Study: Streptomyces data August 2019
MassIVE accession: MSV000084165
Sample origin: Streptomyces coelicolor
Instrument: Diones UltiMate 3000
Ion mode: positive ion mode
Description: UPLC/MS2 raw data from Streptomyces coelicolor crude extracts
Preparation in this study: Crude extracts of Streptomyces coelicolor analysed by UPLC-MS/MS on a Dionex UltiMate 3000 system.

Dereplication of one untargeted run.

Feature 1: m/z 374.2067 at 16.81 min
strong (>30%): 70.0658 [C4H8N+] 72.0814 [C4H10N+] 84.0812 [C5H10N+] 153.1381 [C9H17N2+] 181.1325 [C10H17N2O+] 209.1277 [C11H17N2O2+]
medium (5-30%): 277.1537 [C15H21N2O3+] 287.8709
weak (<5%): 93.0669 121.8687 178.0852 [C10H12NO2+] 180.2101 209.0108
Interpretation: C20H28N3O4+; most likely C20H27N3O4 as [M+H]+. No structure assigned. (p = 0.92)

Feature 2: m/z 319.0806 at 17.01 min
strong (>30%): 233.0801 [C13H13O4+]
medium (5-30%): 191.0692 [C11H11O3+] 203.0692 [C12H11O3+] 231.0642 [C13H11O4+] 259.0599 [C14H11O5+] 260.1464 277.1730 304.0762
Interpretation: C16H15O7+; most likely C16H14O7 as [M+H]+. No structure assigned. (p = 0.97).
Ranked candidates for C16H14O7 [M+H]+: SEK-4b, Cc1cc(O)cc2c1C(=O)CC(O)(Cc1cc(O)cc(=O)o1)O2, p=8%; CC1(O)CC(=O)c2c(Cc3cc(O)cc(=O)o3)cc(O)cc2O1, p=3%; something else, p=89%

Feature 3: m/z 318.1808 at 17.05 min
strong (>30%): 259.1430 [C15H19N2O2+] 276.1696 [C15H22N3O2+]
medium (5-30%): 84.0813 [C5H10N+] 120.0807 [C8H10N+] 126.0911 [C7H12NO+] 175.0862 [C10H11N2O+] 231.1487 [C14H19N2O+] 303.0750 318.1792 [precursor]
Interpretation: C17H24N3O3+; most likely C17H23N3O3 as [M+H]+. No structure assigned. (p = 0.94).
Ranked candidates for C17H23N3O3 [M+H]+: CC(=O)NCCCCC1NC(=O)C(Cc2ccccc2)NC1=O (in silico), p=17%; something else, p=83%

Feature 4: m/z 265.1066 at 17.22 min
strong (>30%): 181.0849 [C10H13O3+] 199.0958 [C10H15O4+]
medium (5-30%): 107.0854 [C8H11+] 135.0802 [C9H11O+] 163.0751 [C10H11O2+] 177.0910 [C11H13O2+] 181.0484 [C9H9O4+] 205.0852 [C12H13O3+] 223.0956 [C12H15O4+] 265.1057 [precursor]
weak (<5%): 111.0075 [C5H3O3+]
Interpretation: Ion formula C14H17O5+; adduct and structure open. (p = 1.00)

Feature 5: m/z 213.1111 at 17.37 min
strong (>30%): 139.0385 [C7H7O3+]
medium (5-30%): 83.0496 [C5H7O+] 94.0290 97.0286 [C5H5O2+] 139.0748 [C8H11O2+] 169.0852 [C9H13O3+] 195.1010 [C11H15O3+] 213.1114 [precursor]
weak (<5%): 123.0801 [C8H11O+]
Interpretation: C11H17O4+; most likely C11H16O4 as [M+H]+. No structure assigned. (p = 0.96).
Ranked candidates for C11H16O4 [M+H]+: Germicidin O, Cc1c(C(C)C(C)O)oc(=O)c(C)c1O, p=22%; Germicidin N, CCc1c(O)cc(C(C)C(C)O)oc1=O, p=17%; something else, p=61%

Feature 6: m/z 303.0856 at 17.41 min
strong (>30%): 111.0077 [C5H3O3+] 175.0747 [C11H11O2+]
medium (5-30%): 68.9977 [C3HO2+] 177.0539 [C10H9O3+] 199.0745 [C13H11O2+] 201.0537 [C12H9O3+] 215.0690 [C13H11O3+] 243.0633 [C14H11O4+] 267.0640 [C16H11O4+] 285.0757 [C16H13O5+]
weak (<5%): 217.0848 [C13H13O3+] 303.0832 [precursor]
Interpretation: C16H15O6+; most likely C16H14O6 as [M+H]+. No structure assigned. (p = 0.99).
Ranked candidates for C16H14O6 [M+H]+: CC1(O)CC(=O)c2c(Cc3cc(O)cc(=O)o3)cccc2O1, p=16%; EM18, CC1(O)CC(=O)c2c(O)cccc2C1c1cc(=O)cc(O)o1, p=14%; Mutactin, Cc1cc(O)c2c(c1-c1cc(=O)cc(O)o1)CC(O)CC2=O, p=5%; Cc1cccc2c1C(=O)CC(O)(Cc1cc(=O)cc(O)o1)O2 (in silico), p=3%; something else, p=62%

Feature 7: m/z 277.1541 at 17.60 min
strong (>30%): 72.0813 [C4H10N+] 86.0968 [C5H12N+] 136.0752 [C8H10NO+] 204.1376 [C13H18NO+]
medium (5-30%): 107.0493 [C7H7O+] 114.0911 [C6H12NO+] 151.0385 [C8H7O3+] 171.1123 [C8H15N2O2+] 177.9984 191.0699 [C11H11O3+] 235.0585 249.1584 [C14H21N2O2+] 259.0589 277.1538 [precursor]
Interpretation: Ion formula C15H21N2O3+; adduct and structure open. Class: Carboxylic acids and derivatives. (p = 1.00)

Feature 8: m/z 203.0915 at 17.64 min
strong (>30%): 83.0496 [C5H7O+] 203.0908 [precursor]
medium (5-30%): 55.0551 [C4H7+] 71.0498 [C4H7O+] 101.0600 [C5H9O2+] 113.0597 [C6H9O2+]
Interpretation: C9H15O5+; most likely C9H14O5 as [M+H]+. No structure assigned. (p = 0.74).
Ranked candidates: CC(=O)OCC12COC(C)(OC1)OC2 as [M+H]+, p=14%; [3-(acetyloxymethyl)oxetan-3-yl]methyl acetate, CC(=O)OCC1(COC(C)=O)COC1 as [M+H]+, p=14%; CC(=O)OCC(CO)(CO)COC(C)=O as [M+H-H2O]+, p=10%; something else, p=62%

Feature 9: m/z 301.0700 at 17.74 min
strong (>30%): 217.0487 [C12H9O4+]
medium (5-30%): 189.0536 [C11H9O3+] 259.0591 [C14H11O5+] 283.0591 [C16H11O5+] 301.0693 [precursor]
Interpretation: Ion formula C16H13O6+; adduct and structure open. (p = 1.00)

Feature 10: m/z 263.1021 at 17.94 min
strong (>30%): 120.0806 [C8H10N+] 199.0748 227.0691
medium (5-30%): 83.0496 [C5H7O+] 98.0239 [C4H4NO2+] 166.0862 [C9H12NO2+] 203.0907 217.0963 [C12H13N2O2+]
Interpretation: C13H15N2O4+; most likely C13H14N2O4 as [M+H]+. No structure assigned. (p = 0.97).
Ranked candidates for C13H14N2O4 [M+H]+: NC(=O)C=CC(=O)NC(Cc1ccccc1)C(=O)O (in silico), p=16%; something else, p=84%

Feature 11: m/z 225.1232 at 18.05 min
strong (>30%): 99.0555 [C4H7N2O+] 107.0493 [C7H7O+] 125.0707 [C6H9N2O+] 164.1066 [C10H14NO+] 207.1111 [C11H15N2O2+]
medium (5-30%): 86.0967 [C5H12N+] 139.0862 [C7H11N2O+] 147.0800 [C10H11O+] 225.1228 [precursor]
weak (<5%): 90.0805 91.0543 [C7H7+] 179.1173 [C10H15N2O+]
Interpretation: C11H17N2O3+; most likely C11H16N2O3 as [M+H]+. No structure assigned. (p = 0.97)

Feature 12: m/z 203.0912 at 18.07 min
strong (>30%): 83.0496 [C5H7O+] 203.0907 [precursor]
medium (5-30%): 55.0551 [C4H7+] 101.0598 [C5H9O2+] 113.0598 [C6H9O2+]
weak (<5%): 71.0498 [C4H7O+]
Interpretation: C9H15O5+; most likely C9H14O5 as [M+H]+. No structure assigned. Class: Carboxylic acids and derivatives. (p = 0.74).
Ranked candidates: CC(=O)OCC12COC(C)(OC1)OC2 as [M+H]+, p=14%; [3-(acetyloxymethyl)oxetan-3-yl]methyl acetate, CC(=O)OCC1(COC(C)=O)COC1 as [M+H]+, p=14%; CC(=O)OCC(CO)(CO)COC(C)=O as [M+H-H2O]+, p=10%; something else, p=62%

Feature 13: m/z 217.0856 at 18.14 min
strong (>30%): 171.0798 [C12H11O+] 189.0902 [C12H13O2+] 199.0746 [C13H11O2+] 217.0850 [precursor]
medium (5-30%): 100.0394 128.0617 143.0853 [C11H11+] 147.0800 [C10H11O+] 175.0741 [C11H11O2+]
weak (<5%): 189.0538 [C11H9O3+]
Interpretation: Ion formula C13H13O3+; adduct and structure open. (p = 1.00)

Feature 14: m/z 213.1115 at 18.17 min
strong (>30%): 139.0385 [C7H7O3+] 213.1115 [precursor]
medium (5-30%): 83.0496 [C5H7O+] 94.0291 97.0287 [C5H5O2+] 97.0649 [C6H9O+] 139.0747 [C8H11O2+] 169.0851 [C9H13O3+] 195.1010 [C11H15O3+]
Interpretation: Best ion formula, uncertain: C11H17O4+. (p = 0.51).
Ranked candidates for C11H16O4 [M+H]+: Germicidin N, CCc1c(O)cc(C(C)C(C)O)oc1=O, p=18%; Germicidin O, Cc1c(C(C)C(C)O)oc(=O)c(C)c1O, p=5%; something else, p=77%

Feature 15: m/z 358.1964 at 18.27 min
strong (>30%): 86.0968 [C5H12N+] 116.0705 [C5H10NO2+]
medium (5-30%): 70.0658 [C4H8N+]
Interpretation: C16H28N3O6+; most likely C16H27N3O6 as [M+H]+. No structure assigned. (p = 0.97).
Ranked candidates for C16H27N3O6 [M+H]+: CCC(C)C(NC(=O)C(CO)NC(C)=O)C(=O)N1CCCC1C(=O)O (in silico), p=12%; something else, p=88%

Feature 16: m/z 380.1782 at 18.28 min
strong (>30%): 283.1253 [C11H20N2NaO5+] 380.1776 [precursor]
medium (5-30%): 138.0519 [C5H9NNaO2+] 170.0423 [C5H9NNaO4+] 237.1205 [C10H18N2NaO3+] 265.1151 [C11H18N2NaO4+] 350.1658 [C15H25N3NaO5+] 362.1651
weak (<5%): 66.8974 96.9749 103.8581 152.0857 272.8746 308.3079
Interpretation: C16H27N3NaO6+; most likely C16H27N3O6 as [M+Na]+. No structure assigned. (p = 0.98)

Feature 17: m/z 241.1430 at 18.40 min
strong (>30%): 71.0498 [C4H7O+] 171.1009 [C9H15O3+]
medium (5-30%): 79.0548 [C6H7+] 93.0701 [C7H9+] 95.0858 [C7H11+] 107.0854 [C8H11+] 125.0958 [C8H13O+] 153.0540 [C8H9O3+] 153.0904 [C9H13O2+] 241.1422 [precursor]
weak (<5%): 67.0549 [C5H7+] 135.0799 [C9H11O+] 223.1324 [C13H19O3+]
Interpretation: C13H21O4+; most likely C13H20O4 as [M+H]+. No structure assigned. (p = 0.89)

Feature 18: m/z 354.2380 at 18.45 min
strong (>30%): 70.0658 [C4H8N+] 86.0968 [C5H12N+] 98.0968 [C6H12N+] 167.1537 [C10H19N2+] 195.1486 [C11H19N2O+] 223.1435 [C12H19N2O2+]
medium (5-30%): 84.0811 [C5H10N+] 257.1852 [C13H25N2O3+] 354.2375 [precursor]
Interpretation: C18H32N3O4+; most likely C18H31N3O4 as [M+H]+. No structure assigned. (p = 0.94)

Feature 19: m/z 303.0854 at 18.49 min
strong (>30%): 111.0077 [C5H3O3+] 175.0748 [C11H11O2+]
medium (5-30%): 68.9977 [C3HO2+] 177.0534 [C10H9O3+] 199.0751 [C13H11O2+] 201.0539 [C12H9O3+] 215.0696 [C13H11O3+] 219.0527 243.0643 [C14H11O4+] 267.0643 [C16H11O4+] 285.0741 [C16H13O5+] 303.0838 [precursor]
Interpretation: C16H15O6+; most likely C16H14O6 as [M+H]+. No structure assigned. (p = 0.98).
Ranked candidates for C16H14O6 [M+H]+: CC1(O)CC(=O)c2c(Cc3cc(O)cc(=O)o3)cccc2O1, p=16%; EM18, CC1(O)CC(=O)c2c(O)cccc2C1c1cc(=O)cc(O)o1, p=14%; Mutactin, Cc1cc(O)c2c(c1-c1cc(=O)cc(O)o1)CC(O)CC2=O, p=5%; Cc1cccc2c1C(=O)CC(O)(Cc1cc(=O)cc(O)o1)O2 (in silico), p=3%; something else, p=62%

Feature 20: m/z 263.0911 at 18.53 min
strong (>30%): 199.0747 [C13H11O2+] 227.0693 [C14H11O3+]
medium (5-30%): 181.0640 [C13H9O+] 185.0593 [C12H9O2+] 245.0800 [C14H13O4+]
Interpretation: Ion formula C14H15O5+; adduct and structure open. (p = 0.99)

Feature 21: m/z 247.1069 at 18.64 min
strong (>30%): 159.0912 [C10H11N2+ tryptophan immonium] 188.0699 [C11H10NO2+ from *C(Cc1c[nH]c2ccccc12)C(=O)O] 201.1017 [C12H13N2O+]
medium (5-30%): 130.0649 [C9H8N+ indolylmethyl (quinolinium)] 146.0595 [C9H8NO+] 170.0599 [C11H8NO+] 187.0858 [C11H11N2O+] 205.0963 [C11H13N2O2+]
weak (<5%): 132.0806 [C9H10N+ from *Cc1c[nH]c2ccccc12]
Interpretation: [M+H]+, C13H14N2O3, CC(=O)NC(Cc1c[nH]c2ccccc12)C(=O)O, N-Acetyltryptophan [level 2]

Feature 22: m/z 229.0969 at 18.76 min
strong (>30%): 159.0911 [C10H11N2+] 187.0859 [C11H11N2O+] 201.1015 [C12H13N2O+]
medium (5-30%): 86.0968 132.0809 [C9H10N+] 169.0757 [C11H9N2+] 170.0596 [C11H8NO+] 183.0917 [C12H11N2+] 184.0753 [C12H10NO+] 188.0698 [C11H10NO2+] 211.0867 [C13H11N2O+] 229.0971 [precursor]
weak (<5%): 130.0654 [C9H8N+] 211.1507
Interpretation: Ion formula C13H13N2O2+; adduct and structure open. (p = 1.00)

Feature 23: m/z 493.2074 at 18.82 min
strong (>30%): 159.0911 [C10H11N2+] 188.0700 [C11H10NO2+] 201.1016 [C12H13N2O+] 205.0964 [C11H13N2O2+]
medium (5-30%): 130.0648 [C9H8N+] 187.0860 [C11H11N2O+] 229.0972 [C13H13N2O2+] 247.1064 [C13H15N2O3+]
weak (<5%): 146.0595 [C9H8NO+]
Interpretation: Ion formula C26H29N4O6+; adduct and structure open. (p = 0.98).
Ranked candidates for C13H14N2O3 [2M+H]+: N-Acetyltryptophan, CC(=O)NC(Cc1c[nH]c2ccccc12)C(=O)O, p=30%; something else, p=70%

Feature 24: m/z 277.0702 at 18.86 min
strong (>30%): 235.0593 [C12H11O5+] 259.0591 [C14H11O5+]
medium (5-30%): 123.0440 [C7H7O2+] 190.0617 191.0697 [C11H11O3+] 193.0495 [C10H9O4+] 206.0552 217.0487 [C12H9O4+] 231.0642 [C13H11O4+] 231.0871
weak (<5%): 189.0536 [C11H9O3+]
Interpretation: C14H13O6+; most likely C14H12O6 as [M+H]+. No structure assigned. (p = 0.99).
Ranked candidates for C14H12O6 [M+H]+: CC(=O)c1c(O)cc(O)cc1Cc1cc(O)cc(=O)o1, p=24%; something else, p=76%

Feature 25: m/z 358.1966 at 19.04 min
strong (>30%): 86.0968 [C5H12N+] 116.0706 [C5H10NO2+]
medium (5-30%): 70.0658 [C4H8N+] 229.1533 [C11H21N2O3+]
weak (<5%): 197.0993
Interpretation: C16H28N3O6+; most likely C16H27N3O6 as [M+H]+. No structure assigned. Class: Carboxylic acids and derivatives. (p = 0.97).
Ranked candidates for C16H27N3O6 [M+H]+: CCC(C)C(NC(=O)C(CO)NC(C)=O)C(=O)N1CCCC1C(=O)O (in silico), p=12%; something else, p=88%

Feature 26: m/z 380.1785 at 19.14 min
strong (>30%): 283.1254 [C11H20N2NaO5+] 380.1775 [precursor]
medium (5-30%): 170.0417 [C5H9NNaO4+] 237.1206 [C10H18N2NaO3+] 265.1154 [C11H18N2NaO4+] 362.1656 [C16H25N3NaO5+]
weak (<5%): 350.1676 [C15H25N3NaO5+]
Interpretation: C16H27N3NaO6+; most likely C16H27N3O6 as [M+Na]+. No structure assigned. (p = 0.99)

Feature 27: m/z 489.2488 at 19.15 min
strong (>30%): 245.1276 [C14H17N2O2+]
medium (5-30%): 70.0658 [C4H8N+] 120.0807 [C8H10N+] 217.1326 [C13H17N2O+]
Interpretation: Ion formula C28H33N4O4+; adduct and structure open. (p = 1.00)

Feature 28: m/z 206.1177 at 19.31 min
strong (>30%): 206.1169 [precursor]
medium (5-30%): 136.0754 [C8H10NO+] 146.0596 [C9H8NO+] 164.0698 [C9H10NO2+] 188.1061 [C12H14NO+]
weak (<5%): 60.0452 [C2H6NO+] 122.0597 [C7H8NO+] 150.0546 [C8H8NO2+] 151.0622 152.1069 [C9H14NO+] 160.0396 160.0753 [C10H10NO+] 164.1060 [C10H14NO+] 178.1227 [C11H16NO+]
Interpretation: Ion formula C12H16NO2+; adduct and structure open. (p = 1.00)

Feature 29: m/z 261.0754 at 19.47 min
strong (>30%): 243.0643 [C14H11O4+]
medium (5-30%): 175.0746 [C11H11O2+] 177.0536 [C10H9O3+] 201.0541 [C12H9O3+] 215.0694 [C13H11O3+] 219.0645 [C12H11O4+] 261.0744 [precursor]
weak (<5%): 147.0801 [C10H11O+] 173.0593 [C11H9O2+]
Interpretation: C14H13O5+; most likely C14H12O5 as [M+H]+. No structure assigned. (p = 0.98).
Ranked candidates for C14H12O5 [M+H]+: O=C1CC(O)Cc2cc3cc(O)cc(O)c3c(O)c21 (in silico), p=12%; CC(=O)c1c(O)cccc1Cc1cc(O)cc(=O)o1 (in silico), p=4%; something else, p=84%

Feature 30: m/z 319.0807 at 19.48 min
strong (>30%): 151.0384 [C8H7O3+] 259.0590 [C14H11O5+]
medium (5-30%): 127.0387 [C6H7O3+ from *Cc1cc(=O)cc(O)o1] 167.0329 191.0694 [C11H11O3+] 193.0489 [C10H9O4+ from *C1(O)CC(=O)c2c(C)cc(O)cc2O1] 195.0281 [C9H7O5+] 301.0692 [C16H13O6+]
weak (<5%): 111.0076 [C5H3O3+ from *c1cc(=O)cc(O)o1] 153.0175 [C7H5O4+] 217.0487 [C12H9O4+]
Interpretation: [M+H]+, C16H14O7, OC1(Cc2cc(=O)cc(O)o2)CC(=O)c2c(C)cc(O)cc2O1, Octoketide 4b [level 2]

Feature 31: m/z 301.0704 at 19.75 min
strong (>30%): 217.0488 [C12H9O4+]
medium (5-30%): 189.0537 [C11H9O3+] 259.0591 [C14H11O5+] 283.0584 [C16H11O5+] 301.0696 [precursor]
Interpretation: Ion formula C16H13O6+; adduct and structure open. (p = 1.00)

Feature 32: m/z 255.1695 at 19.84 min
strong (>30%): 130.1223 [C7H16NO+] 237.1590 [C13H21N2O2+] 255.1694 [precursor]
medium (5-30%): 70.0658 [C4H8N+] 112.1122 [C7H14N+] 121.1010 [C9H13+] 166.1220 [C10H16NO+] 195.1371 [C12H19O2+] 209.1639 [C12H21N2O+] 213.1476 [C12H21O3+]
weak (<5%): 97.0648 [C6H9O+] 227.1743 [C12H23N2O2+]
Interpretation: C13H23N2O3+; most likely C13H22N2O3 as [M+H]+. No structure assigned. (p = 0.77)

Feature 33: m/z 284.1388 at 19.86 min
strong (>30%): 130.0647 [C9H8N+ indolylmethyl (quinolinium)]
medium (5-30%): 132.0807 [C9H10N+ from *Cc1c[nH]c2ccccc12] 170.0596 [C11H8NO+] 284.1384 [precursor]
Interpretation: Neutral formula C16H17N3O2 ([M+H]+); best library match cyclo(L-Trp-L-Pro), SMILES O=C1NC(Cc2c[nH]c3ccccc23)C(=O)N2CCCC12.
